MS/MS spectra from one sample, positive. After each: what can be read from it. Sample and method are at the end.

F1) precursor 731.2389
151.039, 999 "C8H7O3+" / 195.065, 879 "C10H11O4+" / 95.050, 605 "C6H7O+" / 107.050, 526 "C7H7O+"
125.023, 400 "C6H5O3+" / 177.055, 354 "C10H9O3+" / 109.029, 349 "C6H5O2+" / 149.060, 198 "C9H9O2+"
377.084, 181 / 123.044, 133 "C7H7O2+" / 213.076, 133 "C10H13O5+" / 357.118, 121 "C16H21O9+"
121.065, 120 "C8H9O+" / 339.107, 105 "C16H19O8+" / 153.055, 98 "C8H9O3+" / 97.029, 88 "C5H5O2+"
79.055, 72 "C6H7+" / 103.054, 60 "C8H7+" / 135.044, 58 "C8H7O2+" / 69.034, 51 "C4H5O+"
85.029, 48 "C4H5O2+" / 131.049, 47 "C9H7O+" / 93.070, 46 "C7H9+" / 215.032, 46
81.034, 43 "C5H5O+" / 127.039, 43 "C6H7O3+" / 125.060, 40 "C7H9O2+" / 53.039, 33
159.044, 31 / 109.065, 29 / 91.055, 28 / 321.096, 27
133.028, 24 / 81.071, 23 / 165.055, 22
ID: Best ion formula, uncertain: C32H43O19+. Collision energy 27.5.

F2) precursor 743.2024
303.050, 999 "C15H11O7+" / 85.029, 143 "C4H5O2+" / 71.050, 99 "C4H7O+" / 287.055, 42 "C15H11O6+"
97.029, 41 "C5H5O2+" / 129.055, 37 / 229.050, 30 / 69.034, 29
73.029, 28 / 57.034, 27 / 83.050, 26 / 153.018, 26
147.065, 22 / 137.024, 21 / 465.104, 21 / 115.039, 20
257.044, 20
ID: Ion formula C32H39O20+; adduct and structure open. Class: Flavonoids. Collision energy 27.5.

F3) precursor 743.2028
287.055, 999 "C15H11O6+" / 449.108, 162 "C21H21O11+" / 85.029, 45 "C4H5O2+" / 73.029, 42 "C3H5O2+"
97.029, 36 / 69.034, 23 / 153.018, 23 / 121.028, 21
61.029, 20
ID: Ion formula C32H39O20+; adduct and structure open. Class: Flavonoids. Collision energy 27.5.

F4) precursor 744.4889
547.400, 999 "C33H55O6+" / 339.289, 950 "C21H39O3+" / 283.154, 842 "C15H23O5+" / 227.128, 594 "C12H19O4+"
163.112, 410 "C11H15O+" / 135.117, 377 "C10H15+" / 95.086, 361 "C7H11+" / 93.070, 251 "C7H9+"
69.071, 248 "C5H9+" / 107.086, 228 "C8H11+" / 145.101, 225 "C11H13+" / 55.055, 210 "C4H7+"
81.071, 200 "C6H9+" / 79.055, 175 "C6H7+" / 67.055, 169 "C5H7+" / 83.086, 150 "C6H11+"
121.102, 117 "C9H13+" / 109.102, 75 "C8H13+" / 97.102, 69 "C7H13+" / 57.034, 67 "C3H5O+"
181.122, 61 "C11H17O2+" / 184.073, 53 / 91.055, 52 "C7H7+" / 105.071, 52 "C8H9+"
57.071, 48 "C4H9+" / 119.086, 46 "C9H11+" / 97.065, 43 "C6H9O+" / 121.065, 43 "C8H9O+"
107.050, 39 / 71.086, 37 / 123.117, 37 / 117.070, 34
95.049, 32 / 228.135, 26 / 327.272, 26 / 78.991, 25
ID: Likely formula C39H66O12 ([M+NH4]+, ion C39H70NO12+). Collision energy 27.5.

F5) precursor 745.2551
109.029, 999 "C6H5O2+" / 177.055, 903 "C10H9O3+" / 107.050, 826 "C7H7O+" / 209.081, 749 "C11H13O4+"
165.055, 641 "C9H9O3+" / 151.039, 544 "C8H7O3+" / 139.039, 506 "C7H7O3+" / 149.060, 347 "C9H9O2+"
195.065, 321 "C10H11O4+" / 95.050, 298 "C6H7O+" / 79.055, 220 "C6H7+" / 125.024, 208 "C6H5O3+"
121.065, 200 "C8H9O+" / 213.076, 177 "C10H13O5+" / 81.034, 128 "C5H5O+" / 167.071, 127 "C9H11O3+"
103.055, 117 "C8H7+" / 153.055, 110 "C8H9O3+" / 123.044, 103 "C7H7O2+" / 59.050, 88 "C3H7O+"
131.049, 87 "C9H7O+" / 109.065, 81 "C7H9O+" / 93.070, 78 "C7H9+" / 69.034, 69 "C4H5O+"
91.055, 67 "C7H7+" / 339.107, 62 "C16H19O8+" / 85.029, 61 "C4H5O2+" / 97.029, 59 "C5H5O2+"
159.044, 56 "C10H7O2+" / 135.044, 54 "C8H7O2+" / 191.070, 49 "C11H11O3+" / 81.071, 48 "C6H9+"
67.055, 45 "C5H7+" / 127.039, 43 "C6H7O3+" / 71.014, 40 "C3H3O2+" / 53.039, 37
ID: Ion formula C33H45O19+; adduct and structure open. Collision energy 27.5.

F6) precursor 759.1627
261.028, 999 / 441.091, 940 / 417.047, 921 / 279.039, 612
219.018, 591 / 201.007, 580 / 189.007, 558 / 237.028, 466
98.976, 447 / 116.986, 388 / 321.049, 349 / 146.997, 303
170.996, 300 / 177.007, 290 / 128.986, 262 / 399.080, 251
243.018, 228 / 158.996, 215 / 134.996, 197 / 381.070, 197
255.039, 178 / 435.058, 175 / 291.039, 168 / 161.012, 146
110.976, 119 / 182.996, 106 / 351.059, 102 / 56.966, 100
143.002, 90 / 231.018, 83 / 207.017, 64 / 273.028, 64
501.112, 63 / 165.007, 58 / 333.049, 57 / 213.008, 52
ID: Unassigned. Collision energy 27.5.

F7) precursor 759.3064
151.039, 999 "C8H7O3+" / 195.065, 966 "C10H11O4+" / 95.050, 619 "C6H7O+" / 107.050, 499 "C7H7O+"
177.055, 314 "C10H9O3+" / 125.023, 301 "C6H5O3+" / 109.029, 275 "C6H5O2+" / 149.060, 196 "C9H9O2+"
213.076, 159 "C10H13O5+" / 123.044, 133 "C7H7O2+" / 121.065, 116 "C8H9O+" / 357.118, 108
97.029, 97 "C5H5O2+" / 153.055, 94 "C8H9O3+" / 85.029, 76 "C4H5O2+" / 223.133, 74 "C13H19O3+"
79.055, 68 "C6H7+" / 69.034, 67 "C4H5O+" / 339.108, 64 "C16H19O8+" / 127.039, 55 "C6H7O3+"
193.123, 51 "C12H17O2+" / 125.060, 50 "C7H9O2+" / 103.055, 49 "C8H7+" / 93.071, 47 "C7H9+"
205.122, 46 "C13H17O2+" / 109.065, 45 "C7H9O+" / 81.034, 43 "C5H5O+" / 135.044, 43 "C8H7O2+"
91.055, 38 / 53.039, 34 / 131.049, 30 / 67.055, 22
145.049, 22 / 159.044, 22 / 175.111, 22 / 81.071, 21
ID: Best ion formula, uncertain: C35H51O18+. Collision energy 27.5.

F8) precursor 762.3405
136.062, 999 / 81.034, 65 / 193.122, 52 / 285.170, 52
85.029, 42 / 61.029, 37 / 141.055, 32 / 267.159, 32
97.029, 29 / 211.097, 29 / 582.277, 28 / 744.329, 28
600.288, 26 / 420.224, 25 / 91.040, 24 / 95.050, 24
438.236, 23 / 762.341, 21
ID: Unassigned. Collision energy 27.5.

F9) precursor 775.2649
165.055, 999 "C9H9O3+" / 109.029, 701 "C6H5O2+" / 151.039, 601 "C8H7O3+" / 177.055, 601 "C10H9O3+"
209.081, 556 "C11H13O4+" / 107.050, 412 "C7H7O+" / 139.039, 360 "C7H7O3+" / 95.050, 319 "C6H7O+"
149.060, 221 "C9H9O2+" / 225.076, 187 "C11H13O5+" / 123.044, 131 "C7H7O2+" / 121.065, 128 "C8H9O+"
167.070, 112 "C9H11O3+" / 195.065, 108 "C10H11O4+" / 79.055, 92 "C6H7+" / 125.024, 76 "C6H5O3+"
193.050, 76 "C10H9O4+" / 211.060, 72 "C10H11O5+" / 109.065, 61 "C7H9O+" / 91.055, 60 "C7H7+"
103.055, 60 "C8H7+" / 81.034, 59 "C5H5O+" / 85.029, 59 "C4H5O2+" / 59.050, 58 "C3H7O+"
69.034, 57 "C4H5O+" / 93.071, 55 "C7H9+" / 131.049, 51 "C9H7O+" / 243.086, 51 "C11H15O6+"
339.108, 51 "C16H19O8+" / 127.039, 50 "C6H7O3+" / 97.029, 40 "C5H5O2+" / 111.044, 40 "C6H7O2+"
191.071, 36 / 71.014, 33 / 135.044, 33 / 67.055, 32
ID: Ion formula C34H47O20+; adduct and structure open. Collision energy 27.5.

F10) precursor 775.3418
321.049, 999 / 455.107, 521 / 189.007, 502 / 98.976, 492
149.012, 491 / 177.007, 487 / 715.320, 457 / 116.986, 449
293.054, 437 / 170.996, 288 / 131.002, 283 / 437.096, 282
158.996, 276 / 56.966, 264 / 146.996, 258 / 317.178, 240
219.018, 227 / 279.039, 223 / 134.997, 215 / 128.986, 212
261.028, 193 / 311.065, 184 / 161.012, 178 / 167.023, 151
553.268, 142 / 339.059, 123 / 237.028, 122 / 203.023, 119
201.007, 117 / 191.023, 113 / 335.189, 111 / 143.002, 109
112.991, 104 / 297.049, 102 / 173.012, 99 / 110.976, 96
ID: Unknown. Collision energy 27.5.

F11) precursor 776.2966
209.081, 999 "C11H13O4+" / 107.050, 886 "C7H7O+" / 165.055, 863 "C9H9O3+" / 109.029, 666 "C6H5O2+"
177.055, 646 "C10H9O3+" / 139.039, 414 "C7H7O3+" / 149.060, 245 "C9H9O2+" / 227.091, 238 "C11H15O5+"
167.070, 215 "C9H11O3+" / 95.050, 202 "C6H7O+" / 151.039, 187 "C8H7O3+" / 79.055, 148 "C6H7+"
195.065, 131 "C10H11O4+" / 121.065, 128 "C8H9O+" / 103.055, 82 "C8H7+" / 81.034, 74 "C5H5O+"
59.050, 72 "C3H7O+" / 93.070, 61 "C7H9+" / 91.055, 60 "C7H7+" / 131.049, 59 "C9H7O+"
125.024, 58 "C6H5O3+" / 123.044, 56 "C7H7O2+" / 339.108, 53 "C16H19O8+" / 135.044, 49 "C8H7O2+"
109.065, 45 "C7H9O+" / 159.044, 42 "C10H7O2+" / 191.071, 41 "C11H11O3+" / 97.029, 40 "C5H5O2+"
85.029, 38 / 127.039, 38 / 111.044, 37 / 69.034, 34
137.060, 31 / 71.013, 28 / 153.054, 28 / 181.086, 24
ID: Likely formula C34H46O19 ([M+NH4]+, ion C34H50NO19+). Collision energy 27.5.

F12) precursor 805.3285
611.250, 999 / 204.066, 394 "C11H10NO3+" / 458.171, 270 "C26H24N3O5+" / 773.302, 257
399.158, 253 "C24H21N3O3+•" / 172.039, 223 / 357.145, 195 "C19H21N2O5+" / 398.150, 193
325.118, 176 / 190.050, 172 "C10H8NO3+" / 416.160, 165 "C21H24N2O7+•" / 643.276, 158 "C34H43O12+"
166.086, 141 "C9H12NO2+" / 287.139, 129 "C16H19N2O3+" / 269.128, 122 "C16H17N2O2+" / 70.066, 114
227.118, 114 "C14H15N2O+" / 136.076, 101 "C8H10NO+" / 343.129, 93 / 490.198, 86 "C27H28N3O6+"
225.102, 81 / 446.170, 81 / 297.123, 80 / 138.091, 79 "C8H12NO+"
271.107, 78 / 487.170, 77 / 108.081, 67 / 342.124, 66
356.139, 66 / 120.081, 64 / 440.161, 64 "C26H22N3O4+" / 110.097, 60
124.076, 60 / 593.238, 59 / 323.102, 58 / 122.060, 56
ID: Level 3: C41H48N4O13 | [M+H]+ | Ep-PxB-5 or isomer | c1(C=O)[nH]c(Cc2[nH]c3c(c2C)C(=O)C(C(=O)OC)C3c2[nH]c(C=C3NC(=O)C(C=C)=C3C)c(C)c2CCC(=O)O)c(CCOC2OC(CO)C(O)C(O)C2O)c1C. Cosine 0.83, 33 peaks. Collision energy 27.5.

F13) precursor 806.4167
107.050, 999 "C7H7O+" / 165.055, 632 "C9H9O3+" / 227.091, 441 "C11H15O5+" / 221.190, 294 "C15H25O+"
81.071, 192 "C6H9+" / 209.081, 183 "C11H13O4+" / 119.086, 182 "C9H11+" / 151.039, 164 "C8H7O3+"
135.117, 159 "C10H15+" / 203.180, 155 "C15H23+" / 95.050, 151 "C6H7O+" / 177.055, 127 "C10H9O3+"
79.055, 119 "C6H7+" / 93.070, 111 "C7H9+" / 105.070, 106 "C8H9+" / 195.065, 98 "C10H11O4+"
107.086, 94 "C8H11+" / 109.029, 93 "C6H5O2+" / 109.102, 90 "C8H13+" / 121.065, 76 "C8H9O+"
167.070, 74 "C9H11O3+" / 91.055, 73 "C7H7+" / 95.086, 73 "C7H11+" / 133.101, 72 "C10H13+"
127.112, 71 "C8H15O+" / 149.060, 67 "C9H9O2+" / 139.039, 58 "C7H7O3+" / 147.117, 56 "C11H15+"
67.055, 41 "C5H7+" / 71.050, 39 / 85.029, 39 / 123.044, 37
103.055, 33 / 123.117, 33 / 69.071, 32 / 81.034, 31
ID: Likely formula C38H60O17 ([M+NH4]+, ion C38H64NO17+). Collision energy 27.5.

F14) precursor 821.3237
627.245, 999 / 204.066, 409 "C11H10NO3+" / 474.166, 273 "C26H24N3O6+" / 415.153, 234 "C24H21N3O4+•"
172.039, 223 / 303.134, 210 "C16H19N2O4+" / 357.145, 179 "C19H21N2O5+" / 325.118, 174 "C18H17N2O4+"
190.050, 165 "C10H8NO3+" / 659.271, 165 / 432.155, 150 "C24H22N3O5+" / 789.297, 148
285.123, 145 "C16H17N2O3+" / 166.086, 138 "C9H12NO2+" / 506.192, 113 "C27H28N3O7+" / 414.145, 106
243.113, 96 "C14H15N2O2+" / 386.150, 92 / 136.076, 91 "C8H10NO+" / 462.166, 86 "C25H24N3O6+"
138.091, 82 "C8H12NO+" / 108.081, 76 / 297.123, 72 "C17H17N2O3+" / 287.103, 67 "C15H15N2O4+"
120.081, 66 / 487.172, 65 "C24H27N2O9+" / 609.234, 62 / 110.097, 61
456.155, 61 / 124.076, 56 / 323.102, 55 / 122.060, 53
358.156, 52 / 387.158, 52 / 343.130, 51 "C18H19N2O5+" / 628.250, 51
ID: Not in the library, but it fragments like Ep-PxB-5 (C=CC1=C(C)C(=Cc2[nH]c(C3c4[nH]c(Cc5[nH]c(C=O)c(C)c5CCOC5OC(CO)C(O)C(O)C5O)c(C)c4C(=O)C3C(=O)OC)c(CCC(=O)O)c2C)NC1=O) offset by +15.9949 = +O. Formula C41H48N4O14, [M+H]+. Most simply an extra oxygen (hydroxylated or oxidized form), position undetermined. The formula is firmer than the structure. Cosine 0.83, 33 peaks. Collision energy 27.5.

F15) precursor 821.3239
303.134, 999 "C16H19N2O4+" / 243.113, 895 "C14H15N2O2+" / 285.123, 849 "C16H17N2O3+" / 204.066, 470 "C11H10NO3+"
172.039, 347 "C10H6NO2+" / 198.091, 200 "C13H12NO+" / 215.118, 173 "C13H15N2O+" / 627.246, 139
166.087, 115 "C9H12NO2+" / 357.145, 106 "C19H21N2O5+" / 641.261, 90 / 301.118, 77 "C16H17N2O4+"
255.113, 76 "C15H15N2O2+" / 136.076, 73 "C8H10NO+" / 325.118, 71 "C18H17N2O4+" / 190.050, 62 "C10H8NO3+"
257.129, 61 "C15H17N2O2+" / 138.091, 58 "C8H12NO+" / 144.045, 58 "C9H6NO+" / 226.087, 54 "C14H12NO2+"
583.254, 50 / 120.081, 46 "C8H10N+" / 122.060, 46 "C7H8NO+" / 110.097, 43 "C7H12N+"
124.076, 42 "C7H10NO+" / 187.123, 36 / 212.108, 34 / 108.081, 33
162.055, 33 / 96.081, 32 / 474.166, 32 / 70.066, 31
476.183, 29 / 494.192, 27 / 97.065, 26 / 94.066, 25
ID: Likely formula C41H48N4O14 ([M+H]+, ion C41H49N4O14+). Class: Tetrapyrroles and derivatives. Collision energy 27.5.

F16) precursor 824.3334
209.081, 999 "C11H13O4+" / 191.070, 595 "C11H11O3+" / 181.050, 498 "C9H9O4+" / 167.070, 410 "C9H11O3+"
149.060, 314 "C9H9O2+" / 177.055, 182 "C10H9O3+" / 121.065, 176 "C8H9O+" / 417.154, 171 "C22H25O8+"
181.086, 166 "C10H13O3+" / 103.055, 157 "C8H7+" / 163.075, 155 "C10H11O2+" / 263.092, 150 "C14H15O5+"
106.042, 145 "C7H6O+•" / 131.049, 137 "C9H7O+" / 148.052, 86 / 161.060, 86 "C10H9O2+"
91.055, 84 "C7H7+" / 107.050, 81 "C7H7O+" / 93.034, 80 "C6H5O+" / 153.091, 69 "C9H13O2+"
133.065, 65 "C9H9O+" / 125.060, 64 "C7H9O2+" / 85.029, 62 "C4H5O2+" / 385.127, 61
95.050, 53 "C6H7O+" / 173.060, 53 "C11H9O2+" / 105.070, 52 "C8H9+" / 115.054, 51 "C9H7+"
70.066, 45 / 65.039, 44 "C5H5+" / 145.065, 44 "C10H9O+" / 137.060, 43 "C8H9O2+"
235.097, 41 "C13H15O4+" / 357.133, 41 "C20H21O6+" / 79.055, 36 / 219.101, 36
ID: Likely formula C39H50O18 ([M+NH4]+, ion C39H54NO18+). Class: Lignan glycosides. Collision energy 27.5.

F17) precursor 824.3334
209.081, 999 "C11H13O4+" / 191.070, 595 "C11H11O3+" / 181.050, 498 "C9H9O4+" / 167.070, 410 "C9H11O3+"
149.060, 314 "C9H9O2+" / 177.055, 182 "C10H9O3+" / 121.065, 176 "C8H9O+" / 417.154, 171 "C22H25O8+"
181.086, 166 "C10H13O3+" / 103.055, 157 "C8H7+" / 163.075, 155 "C10H11O2+" / 263.092, 150 "C14H15O5+"
106.042, 145 "C7H6O+•" / 131.049, 137 "C9H7O+" / 148.052, 86 / 161.060, 86 "C10H9O2+"
91.055, 84 "C7H7+" / 107.050, 81 "C7H7O+" / 93.034, 80 "C6H5O+" / 153.091, 69 "C9H13O2+"
133.065, 65 "C9H9O+" / 125.060, 64 "C7H9O2+" / 85.029, 62 "C4H5O2+" / 385.127, 61
95.050, 53 "C6H7O+" / 173.060, 53 "C11H9O2+" / 105.070, 52 "C8H9+" / 115.054, 51 "C9H7+"
70.066, 45 / 65.039, 44 "C5H5+" / 145.065, 44 "C10H9O+" / 137.060, 43 "C8H9O2+"
235.097, 41 "C13H15O4+" / 357.133, 41 "C20H21O6+" / 79.055, 36 / 219.101, 36
ID: Likely formula C39H50O18 ([M+NH4]+, ion C39H54NO18+). Class: Lignan glycosides. Collision energy 27.5.

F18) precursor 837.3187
657.255, 999 / 472.150, 422 "C26H22N3O6+" / 492.177, 352 "C26H26N3O7+" / 454.140, 246
625.229, 238 / 639.245, 212 / 504.176, 163 "C27H26N3O7+" / 249.102, 144 "C16H13N2O+"
166.086, 138 "C9H12NO2+" / 138.091, 117 "C8H12NO+" / 122.060, 103 "C7H8NO+" / 136.076, 90 "C8H10NO+"
110.097, 86 "C7H12N+" / 277.097, 84 "C17H13N2O2+" / 474.166, 80 "C26H24N3O6+" / 120.081, 76 "C8H10N+"
428.161, 74 "C25H22N3O4+" / 356.139, 70 "C22H18N3O2+" / 309.123, 69 "C18H17N2O3+" / 442.184, 68
108.081, 67 "C7H10N+" / 398.151, 66 "C24H20N3O3+" / 400.168, 66 / 675.265, 63
426.144, 62 / 384.133, 60 / 607.218, 59 "C33H35O11+" / 94.066, 55 "C6H8N+"
96.081, 53 "C6H10N+" / 444.155, 53 "C25H22N3O5+" / 460.194, 53 "C19H30N3O10+" / 85.029, 45 "C4H5O2+"
342.124, 39 / 352.146, 38 / 611.250, 38 / 69.034, 37
ID: Likely formula C41H48N4O15 ([M+H]+, ion C41H49N4O15+). Class: Tetrapyrroles and derivatives. Collision energy 27.5.

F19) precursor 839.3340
627.244, 999 "C33H39O12+" / 204.066, 451 "C11H10NO3+" / 172.039, 245 "C10H6NO2+" / 474.166, 240 "C26H24N3O6+"
659.271, 231 "C34H43O13+" / 303.134, 211 "C16H19N2O4+" / 415.152, 200 "C21H23N2O7+" / 789.297, 200
325.118, 199 / 357.144, 198 / 190.050, 190 "C10H8NO3+" / 285.123, 166
166.086, 157 "C9H12NO2+" / 432.155, 121 "C21H24N2O8+•" / 138.091, 107 "C8H12NO+" / 136.076, 102 "C8H10NO+"
414.144, 101 "C21H22N2O7+•" / 506.193, 92 "C27H28N3O7+" / 108.081, 86 "C7H10N+" / 386.150, 81 "C23H20N3O3+"
243.113, 79 "C14H15N2O2+" / 487.171, 78 / 462.165, 72 / 297.124, 69 "C17H17N2O3+"
120.081, 68 "C8H10N+" / 456.154, 68 / 122.060, 67 "C7H8NO+" / 287.102, 65 "C15H15N2O4+"
110.097, 61 "C7H12N+" / 124.076, 61 "C7H10NO+" / 96.081, 59 "C6H10N+" / 146.060, 59 "C9H8NO+"
609.234, 48 "C33H37O11+" / 94.066, 47 "C6H8N+" / 283.108, 47 "C16H15N2O3+" / 323.102, 47 "C18H15N2O4+"
ID: Likely formula C41H50N4O15 ([M+H]+, ion C41H51N4O15+). Class: Tetrapyrroles and derivatives. Collision energy 27.5.
Chance of each structure for C41H50N4O15 [M+H]+: 0.30 Ep-PxB-2, COC(=O)C1C(=O)c2c([nH]c(Cc3[nH]c(C=O)c(C)c3CCOC3OC(CO)C(O)C(O)C3O)c2C)C1c1[nH]c(C=C2NC(=O)C(C(O)CO)=C2C)c(C)c1CCC(=O)O | 0.70 other

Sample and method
Study organism: Hydrangea macrophylla
MS platform: Q Exactive
Data set: Reference metabolome of Hydrangea macrophylla, several tissues, redundant spectra removed
